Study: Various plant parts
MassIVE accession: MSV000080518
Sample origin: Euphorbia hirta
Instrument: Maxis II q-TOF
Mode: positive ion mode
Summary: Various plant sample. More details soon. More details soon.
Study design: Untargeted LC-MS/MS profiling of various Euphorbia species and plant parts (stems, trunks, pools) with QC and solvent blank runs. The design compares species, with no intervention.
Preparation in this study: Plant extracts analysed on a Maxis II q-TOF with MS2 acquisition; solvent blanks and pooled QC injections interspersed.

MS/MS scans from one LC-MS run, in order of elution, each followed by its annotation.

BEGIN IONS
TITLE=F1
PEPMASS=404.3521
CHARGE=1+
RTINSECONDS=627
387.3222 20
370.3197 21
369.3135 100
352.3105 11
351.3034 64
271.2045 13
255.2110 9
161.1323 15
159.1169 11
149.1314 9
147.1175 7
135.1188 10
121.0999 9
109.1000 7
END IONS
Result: Likely formula C26H42O2 ([M+NH4]+, ion C26H46NO2+). Confidence 0.95.
Candidates for C26H42O2 [M+NH4]+, with the chance of each: CC(=O)CCCC(C)C1CCC2C3CC=C4CC(O)CCC4(C)C3CCC12C (29%); CCC(=O)CCC(C)C1CCC2C3CC=C4CC(O)CCC4(C)C3CCC12C (26%); not listed (45%)
Peak assignments: 109.1000: C8H13+; 159.1169: C12H15+; 351.3034: C26H39+ (loss of 2 H2O + NH3); 352.3105: C26H40+•; 369.3135: C26H41O+ (loss of H2O + NH3)

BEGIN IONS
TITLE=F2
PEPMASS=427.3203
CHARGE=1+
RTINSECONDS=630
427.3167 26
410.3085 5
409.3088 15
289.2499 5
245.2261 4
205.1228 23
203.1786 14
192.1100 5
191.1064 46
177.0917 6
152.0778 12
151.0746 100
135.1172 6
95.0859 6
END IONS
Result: Ion formula C28H43O3+; adduct and structure open. Class: Prenol lipids. Confidence 1.00.
Candidates for C28H42O3 [M+H]+, with the chance of each: 13'-Hydroxy-gamma-tocotrienol, CC(=CCCC(C)=CCCC(C)=CCCC1(C)CCc2cc(O)c(C)c(C)c2O1)CO (12%); CC(=CCCC1(C)CCc2cc(O)c(C)c(C)c2O1)CCC=C(C)CCC(=O)C(C)C (in silico) (3%); not listed (85%)
Peak assignments: 95.0859: C7H11+; 151.0746: C9H11O2+; 191.1064: C12H15O2+; 203.1786: C15H23+; 205.1228: C13H17O2+; 409.3088: C28H41O2+ (loss of H2O); 427.3167: C28H43O3+ precursor

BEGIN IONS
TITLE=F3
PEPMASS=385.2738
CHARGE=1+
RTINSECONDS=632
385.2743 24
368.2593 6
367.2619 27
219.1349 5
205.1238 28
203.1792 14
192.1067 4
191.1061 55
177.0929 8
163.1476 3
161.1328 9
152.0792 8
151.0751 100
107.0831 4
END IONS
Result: Ion formula C25H37O3+; adduct and structure open. Confidence 1.00.
Peak assignments: 151.0751: C9H11O2+; 191.1061: C12H15O2+; 203.1792: C15H23+; 367.2619: C25H35O2+ (loss of H2O); 385.2743: C25H37O3+ precursor

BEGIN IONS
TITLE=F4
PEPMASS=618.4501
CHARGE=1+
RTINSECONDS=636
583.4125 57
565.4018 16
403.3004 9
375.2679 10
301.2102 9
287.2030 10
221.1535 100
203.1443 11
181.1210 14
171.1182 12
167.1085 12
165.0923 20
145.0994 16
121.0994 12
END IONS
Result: Likely formula C40H56O4 ([M+NH4]+, ion C40H60NO4+). Confidence 0.97.
Candidates for C40H56O4 [M+NH4]+, with the chance of each: violaxanthin, CC(C=CC=C(C)C=CC12OC1(C)CC(O)CC2(C)C)=CC=CC=C(C)C=CC=C(C)C=CC12OC1(C)CC(O)CC2(C)C (7%); 9'-cis-neoxanthin, CC(C=C=C1C(C)(C)CC(O)CC1(C)O)=CC=CC(C)=CC=CC=C(C)C=CC=C(C)C=CC12OC1(C)CC(O)CC2(C)C (7%); Capsanthin-3,6-epoxide, CC(C=CC=C(C)C=CC(=O)C1(C)CC(O)CC1(C)C)=CC=CC=C(C)C=CC=C(C)C=CC12OC(CC1(C)C)CC2(C)O (3%); not listed (83%)
Peak assignments: 181.1210: C11H17O2+; 221.1535: C14H21O2+; 375.2679: C27H35O+; 565.4018: C40H53O2+ (loss of 2 H2O + NH3); 583.4125: C40H55O3+ (loss of H2O + NH3)

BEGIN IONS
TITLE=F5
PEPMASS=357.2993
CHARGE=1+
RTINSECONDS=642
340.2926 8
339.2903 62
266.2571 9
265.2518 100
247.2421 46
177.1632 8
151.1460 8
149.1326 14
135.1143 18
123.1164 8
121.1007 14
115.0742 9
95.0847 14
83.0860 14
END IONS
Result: [M+H]+ of MG 18:1, C21H40O4; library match, given at the level the spectrum supports.
Peak assignments: 83.0860: C6H11+; 95.0847: C7H11+; 177.1632: C13H21+; 247.2421: C18H31+; 265.2518: C18H33O+ (loss of C3H8O3)

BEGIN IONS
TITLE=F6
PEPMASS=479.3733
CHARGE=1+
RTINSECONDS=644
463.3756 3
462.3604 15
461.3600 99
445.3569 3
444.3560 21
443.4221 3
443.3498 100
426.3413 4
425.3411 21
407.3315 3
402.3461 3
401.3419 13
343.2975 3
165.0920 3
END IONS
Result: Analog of Butaprost (free acid) (CCCC1(C(O)CC=CC2C(O)CC(=O)C2CCCCCCC(=O)O)CCC1); mass difference +84.0939, +C6H12. That gives C29H50O5 ([M+H]+). The link is tentative.
Peak assignments: 407.3315: C29H43O+ (loss of H8O4); 425.3411: C29H45O2+ (loss of 3 H2O); 443.3498: C29H47O3+ (loss of 2 H2O); 461.3600: C29H49O4+ (loss of H2O)

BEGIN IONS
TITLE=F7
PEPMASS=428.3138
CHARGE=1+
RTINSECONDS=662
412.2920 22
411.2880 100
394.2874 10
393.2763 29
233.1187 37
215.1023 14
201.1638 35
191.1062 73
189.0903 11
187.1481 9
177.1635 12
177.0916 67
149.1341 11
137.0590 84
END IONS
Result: Ion formula C27H42NO3+; adduct and structure open. Confidence 0.97.
Peak assignments: 137.0590: C8H9O2+; 177.1635: C13H21+; 187.1481: C14H19+; 189.0903: C12H13O2+; 191.1062: C12H15O2+; 201.1638: C15H21+; 233.1187: C17H15N+•; 393.2763: C27H37O2+ (loss of H2O + NH3); 411.2880: C27H39O3+ (loss of NH3)

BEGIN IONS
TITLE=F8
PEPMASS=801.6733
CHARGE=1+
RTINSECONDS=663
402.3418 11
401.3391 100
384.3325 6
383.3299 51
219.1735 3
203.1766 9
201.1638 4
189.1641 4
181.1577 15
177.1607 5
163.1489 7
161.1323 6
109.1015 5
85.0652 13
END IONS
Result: Ion formula C54H89O4+; adduct and structure open. Confidence 0.94.
Peak assignments: 85.0652: C5H9O+; 109.1015: C8H13+; 181.1577: C12H21O+; 189.1641: C14H21+; 201.1638: C15H21+; 383.3299: C27H43O+; 401.3391: C27H45O2+

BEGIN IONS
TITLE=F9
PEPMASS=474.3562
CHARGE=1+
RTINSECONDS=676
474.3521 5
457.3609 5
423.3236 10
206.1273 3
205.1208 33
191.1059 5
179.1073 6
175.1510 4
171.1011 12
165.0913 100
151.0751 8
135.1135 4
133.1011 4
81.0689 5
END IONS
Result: Likely formula C29H44O4 ([M+NH4]+, ion C29H48NO4+). Class: Prenol lipids. Confidence 0.92.
Candidates for C29H44O4 [M+NH4]+, with the chance of each: CC(=CCCC(C)=CCCC1(C)CCc2c(C)c(O)c(C)c(C)c2O1)CCC=C(CO)CO (15%); not listed (85%)
Peak assignments: 81.0689: C6H9+; 151.0751: C9H11O2+; 165.0913: C10H13O2+; 171.1011: C9H15O3+; 191.1059: C12H15O2+; 205.1208: C13H17O2+; 474.3521: C29H48NO4+ precursor

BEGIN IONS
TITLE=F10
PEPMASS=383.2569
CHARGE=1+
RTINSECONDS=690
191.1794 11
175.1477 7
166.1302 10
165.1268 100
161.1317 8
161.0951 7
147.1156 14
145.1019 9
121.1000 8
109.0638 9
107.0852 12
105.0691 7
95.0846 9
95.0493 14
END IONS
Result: Ion formula C25H35O3+; adduct and structure open. Confidence 0.91.
Peak assignments: 95.0493: C6H7O+; 95.0846: C7H11+; 105.0691: C8H9+; 107.0852: C8H11+; 109.0638: C7H9O+; 147.1156: C11H15+; 161.0951: C11H13O+; 165.1268: C11H17O+; 175.1477: C13H19+; 191.1794: C14H23+

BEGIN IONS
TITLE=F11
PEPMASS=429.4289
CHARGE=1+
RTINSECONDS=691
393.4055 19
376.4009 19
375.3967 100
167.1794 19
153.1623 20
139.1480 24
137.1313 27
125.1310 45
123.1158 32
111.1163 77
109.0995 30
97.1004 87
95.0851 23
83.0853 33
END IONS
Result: Likely formula C27H56O3 ([M+H]+, ion C27H57O3+). Confidence 0.99.
Peak assignments: 83.0853: C6H11+; 95.0851: C7H11+; 97.1004: C7H13+; 111.1163: C8H15+; 137.1313: C10H17+; 139.1480: C10H19+; 167.1794: C12H23+; 375.3967: C27H51+ (loss of 3 H2O)

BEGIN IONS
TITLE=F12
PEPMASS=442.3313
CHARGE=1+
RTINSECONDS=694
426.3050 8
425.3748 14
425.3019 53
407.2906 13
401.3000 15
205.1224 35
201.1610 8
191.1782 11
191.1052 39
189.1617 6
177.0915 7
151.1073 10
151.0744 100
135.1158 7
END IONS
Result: Likely formula C28H40O3 ([M+NH4]+, ion C28H44NO3+). Confidence 0.96.
Peak assignments: 151.0744: C9H11O2+; 177.0915: C11H13O2+; 191.1782: C14H23+; 205.1224: C13H17O2+
